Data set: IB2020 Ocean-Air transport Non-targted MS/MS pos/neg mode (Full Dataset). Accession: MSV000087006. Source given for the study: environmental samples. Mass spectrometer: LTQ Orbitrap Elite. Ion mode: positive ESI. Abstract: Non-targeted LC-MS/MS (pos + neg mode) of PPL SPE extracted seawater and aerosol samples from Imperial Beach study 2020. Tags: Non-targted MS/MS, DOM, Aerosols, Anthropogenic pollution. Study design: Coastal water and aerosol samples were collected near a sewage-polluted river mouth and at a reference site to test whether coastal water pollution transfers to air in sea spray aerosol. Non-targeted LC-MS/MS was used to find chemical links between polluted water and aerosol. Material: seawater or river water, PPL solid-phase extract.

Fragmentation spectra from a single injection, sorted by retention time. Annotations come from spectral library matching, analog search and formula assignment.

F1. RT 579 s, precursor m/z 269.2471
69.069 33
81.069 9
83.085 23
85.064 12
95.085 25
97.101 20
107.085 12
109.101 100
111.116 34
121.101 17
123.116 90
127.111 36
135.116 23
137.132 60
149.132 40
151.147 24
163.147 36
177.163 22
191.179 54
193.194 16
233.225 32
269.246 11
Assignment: Likely formula C17H32O2 ([M+H]+, ion C17H33O2+).
Assigned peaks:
- 269.246 C17H33O2+ (precursor)
- 233.225 C17H29+ loss of 2 H2O
- 193.194 C14H25+ loss of C3H8O2
- 191.179 C14H23+ loss of C3H10O2
- 151.147 C11H19+
- 137.132 C10H17+
- 135.116 C10H15+
- 127.111 C8H15O+
- 123.116 C9H15+
- 121.101 C9H13+
- 111.116 C8H15+
- 109.101 C8H13+
- 107.085 C8H11+
- 97.101 C7H13+
- 95.085 C7H11+
- 85.064 C5H9O+
- 83.085 C6H11+
- 81.069 C6H9+
- 69.069 C5H9+
Candidates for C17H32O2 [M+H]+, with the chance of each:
- CC(O)CC1C(C)(O)CCC2C(C)(C)CCCC21C 16%
- not listed 84%

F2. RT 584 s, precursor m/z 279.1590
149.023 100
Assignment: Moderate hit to Dibutyl phthalate, CCCCOC(=O)c1ccccc1C(=O)OCCCC; C16H22O4 as [M+H]+. The formula is firmer than the structure.
Assigned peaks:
- 149.023 C8H5O3+

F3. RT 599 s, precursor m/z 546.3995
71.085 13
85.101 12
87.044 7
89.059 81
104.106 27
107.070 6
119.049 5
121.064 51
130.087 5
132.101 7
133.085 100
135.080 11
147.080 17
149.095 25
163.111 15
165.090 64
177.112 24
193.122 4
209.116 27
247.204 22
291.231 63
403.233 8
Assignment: Composition C29H56NO8+; not identified further.
Assigned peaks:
- 291.231 C19H31O2+
- 247.204 C17H27O+
- 209.116 C12H17O3+
- 193.122 C12H17O2+
- 165.090 C10H13O2+
- 163.111 C11H15O+
- 149.095 C10H13O+
- 147.080 C10H11O+
- 135.080 C9H11O+
- 121.064 C8H9O+
- 119.049 C8H7O+
- 107.070 C4H11O3+
- 87.044 C4H7O2+
- 85.101 C6H13+
- 71.085 C5H11+

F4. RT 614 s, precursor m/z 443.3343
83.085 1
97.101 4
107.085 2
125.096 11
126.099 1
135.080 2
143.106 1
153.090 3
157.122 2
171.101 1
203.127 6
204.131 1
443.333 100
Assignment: Likely formula C23H48O6 ([M+Na]+, ion C23H48NaO6+). Another ion of the same compound would help confirm this.
Assigned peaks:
- 443.333 C23H48NaO6+ (precursor)
- 203.127 C10H19O4+
- 171.101 C9H15O3+
- 157.122 C9H17O2+
- 153.090 C9H13O2+
- 143.106 C8H15O2+
- 135.080 C9H11O+
- 125.096 C8H13O+
- 107.085 C8H11+
- 97.101 C7H13+
- 83.085 C6H11+

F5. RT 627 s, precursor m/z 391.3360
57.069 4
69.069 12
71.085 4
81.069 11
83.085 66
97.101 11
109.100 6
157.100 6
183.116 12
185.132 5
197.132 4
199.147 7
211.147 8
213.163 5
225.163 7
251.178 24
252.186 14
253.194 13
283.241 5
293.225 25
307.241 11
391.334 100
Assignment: Composition C29H43+; not identified further. Class: Steroids and steroid derivatives.
Assigned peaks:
- 391.334 C29H43+ (precursor)
- 307.241 C23H31+ loss of C6H12
- 293.225 C22H29+ loss of C7H14
- 283.241 C21H31+
- 253.194 C19H25+
- 252.186 C19H24+•
- 251.178 C19H23+
- 225.163 C17H21+
- 213.163 C16H21+
- 211.147 C16H19+
- 199.147 C15H19+
- 197.132 C15H17+
- 185.132 C14H17+
- 183.116 C14H15+
- 157.100 C12H13+
- 109.100 C8H13+
- 97.101 C7H13+
- 83.085 C6H11+
- 81.069 C6H9+
- 71.085 C5H11+
- 69.069 C5H9+
- 57.069 C4H9+
Candidates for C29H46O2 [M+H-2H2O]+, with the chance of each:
- CCC(C=CC(C)C1CC=C2C3=C(CCC21C)C1(C)CCC(O)CC1(O)CC3)C(C)C 10%
- not listed 90%

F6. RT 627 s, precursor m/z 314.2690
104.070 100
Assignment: Composition C18H36NO3+; not identified further. Class: Carboxylic acids and derivatives.
Assigned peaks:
- 104.070 C4H10NO2+

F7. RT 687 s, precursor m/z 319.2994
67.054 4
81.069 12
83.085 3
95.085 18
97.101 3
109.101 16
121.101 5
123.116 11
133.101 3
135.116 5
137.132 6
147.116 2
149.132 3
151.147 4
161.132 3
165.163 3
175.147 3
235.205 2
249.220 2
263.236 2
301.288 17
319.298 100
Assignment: Composition C22H39O+; not identified further.
Assigned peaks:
- 319.298 C22H39O+ (precursor)
- 301.288 C22H37+ loss of H2O
- 263.236 C18H31O+ loss of C4H8
- 249.220 C17H29O+ loss of C5H10
- 235.205 C16H27O+ loss of C6H12
- 175.147 C13H19+
- 165.163 C12H21+
- 161.132 C12H17+
- 151.147 C11H19+
- 149.132 C11H17+
- 147.116 C11H15+
- 137.132 C10H17+
- 135.116 C10H15+
- 133.101 C10H13+
- 123.116 C9H15+
- 121.101 C9H13+
- 109.101 C8H13+
- 97.101 C7H13+
- 95.085 C7H11+
- 83.085 C6H11+
- 81.069 C6H9+
- 67.054 C5H7+

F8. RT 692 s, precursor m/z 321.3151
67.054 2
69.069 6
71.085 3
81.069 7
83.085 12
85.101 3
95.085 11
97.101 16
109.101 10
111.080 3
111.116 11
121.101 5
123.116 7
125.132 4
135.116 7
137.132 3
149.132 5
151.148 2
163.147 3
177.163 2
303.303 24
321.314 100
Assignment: Composition C22H41O+; not identified further.
Assigned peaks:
- 321.314 C22H41O+ (precursor)
- 303.303 C22H39+ loss of H2O
- 177.163 C13H21+
- 163.147 C12H19+
- 151.148 C11H19+
- 149.132 C11H17+
- 137.132 C10H17+
- 135.116 C10H15+
- 125.132 C9H17+
- 123.116 C9H15+
- 121.101 C9H13+
- 111.116 C8H15+
- 111.080 C7H11O+
- 109.101 C8H13+
- 97.101 C7H13+
- 95.085 C7H11+
- 85.101 C6H13+
- 83.085 C6H11+
- 81.069 C6H9+
- 71.085 C5H11+
- 69.069 C5H9+
- 67.054 C5H7+

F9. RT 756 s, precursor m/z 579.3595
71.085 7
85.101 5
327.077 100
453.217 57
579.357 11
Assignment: Likely formula C36H51O4P ([M+H]+, ion C36H52O4P+).
Assigned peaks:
- 579.357 C36H52O4P+ (precursor)
- 453.217 C27H34O4P+
- 327.077 C18H16O4P+
- 85.101 C6H13+
- 71.085 C5H11+
Candidates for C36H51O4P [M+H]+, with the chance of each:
- bis(4-nonylphenyl) phenyl phosphate, CCCCCCCCCc1ccc(OP(=O)(Oc2ccccc2)Oc2ccc(CCCCCCCCC)cc2)cc1 5%
- bis(2-nonylphenyl) phenyl phosphate, CCCCCCCCCc1ccccc1OP(=O)(Oc1ccccc1)Oc1ccccc1CCCCCCCCC 5%
- not listed 90%

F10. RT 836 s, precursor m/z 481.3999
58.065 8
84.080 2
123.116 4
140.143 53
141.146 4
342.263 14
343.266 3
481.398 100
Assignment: Composition C28H53N2O4+; not identified further.
Assigned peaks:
- 481.398 C28H53N2O4+ (precursor)
- 342.263 C19H36NO4+
- 140.143 C9H18N+
- 123.116 C9H15+
- 58.065 C3H8N+
